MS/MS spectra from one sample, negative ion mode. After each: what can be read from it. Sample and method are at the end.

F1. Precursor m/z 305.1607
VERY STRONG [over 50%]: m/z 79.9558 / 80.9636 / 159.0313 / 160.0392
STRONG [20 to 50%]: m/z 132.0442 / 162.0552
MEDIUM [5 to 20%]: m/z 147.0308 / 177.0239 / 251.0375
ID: Ion formula C14H25O7-; adduct and structure open. This ion alone may not settle the call. RT = 188 s Collision energy 60.
Peaks: 159.0313 C6H7O5- | 147.0308 C5H7O5-

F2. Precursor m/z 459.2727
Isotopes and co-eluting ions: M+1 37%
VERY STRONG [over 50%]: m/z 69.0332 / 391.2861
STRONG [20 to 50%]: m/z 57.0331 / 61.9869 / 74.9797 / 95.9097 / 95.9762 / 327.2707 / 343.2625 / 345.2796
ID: Ion formula C25H40NaO6-; adduct and structure open. This ion alone may not settle the call. RT = 433 s Collision energy 60.
Peaks: 391.2861 C24H39O4- (loss of CHNaO2) | 345.2796 C21H38NaO2- | 343.2625 C21H36NaO2- | 327.2707 C23H35O- | 69.0332 C2H6NaO-

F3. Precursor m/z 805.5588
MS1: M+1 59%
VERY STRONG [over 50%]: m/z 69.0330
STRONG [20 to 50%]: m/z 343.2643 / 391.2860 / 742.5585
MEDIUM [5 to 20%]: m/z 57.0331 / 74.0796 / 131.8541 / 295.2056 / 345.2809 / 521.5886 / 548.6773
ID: Ion formula C48H78NaO8-; adduct and structure open. This ion alone may not settle the call. RT = 433 s Collision energy 60.
Peaks: 345.2809 C23H37O2- | 343.2643 C21H36NaO2- | 295.2056 C19H28NaO- | 69.0330 C2H6NaO-

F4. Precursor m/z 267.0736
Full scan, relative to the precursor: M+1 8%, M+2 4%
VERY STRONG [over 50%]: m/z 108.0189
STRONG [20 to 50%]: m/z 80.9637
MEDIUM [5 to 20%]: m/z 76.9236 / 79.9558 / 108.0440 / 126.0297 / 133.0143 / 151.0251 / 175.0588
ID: Likely formula C10H12N4O5 ([M-H]-, ion C10H11N4O5-). RT = 171 s Collision energy 60.
Peaks: 133.0143 C4H5O5-
Chance of each structure for C10H12N4O5 [M-H]-: O=c1[nH]c(=O)c2ncn(C3CC(O)C(CO)O3)c2[nH]1 (0.07) | xanthosine, O=c1nc(O)c2c(ncn2C2CC(O)C(CO)O2)[nH]1 (0.04) | O=c1[nH]c(=O)n2c3c1ncn3C(CO)OC(CO)C2 (0.03) | not listed (0.86)

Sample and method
Species: Rattus norvegicus
Instrument: Thermo Q Exactive Orbitrap
Sample metadata: treatment: Rhododendron molle extract; material: feces; dose: 0.07875 g/kg body weight; health: CCl4-induced liver fibrosis; time: 2 weeks; concentration: 0.07875g/kg (body weight)
Data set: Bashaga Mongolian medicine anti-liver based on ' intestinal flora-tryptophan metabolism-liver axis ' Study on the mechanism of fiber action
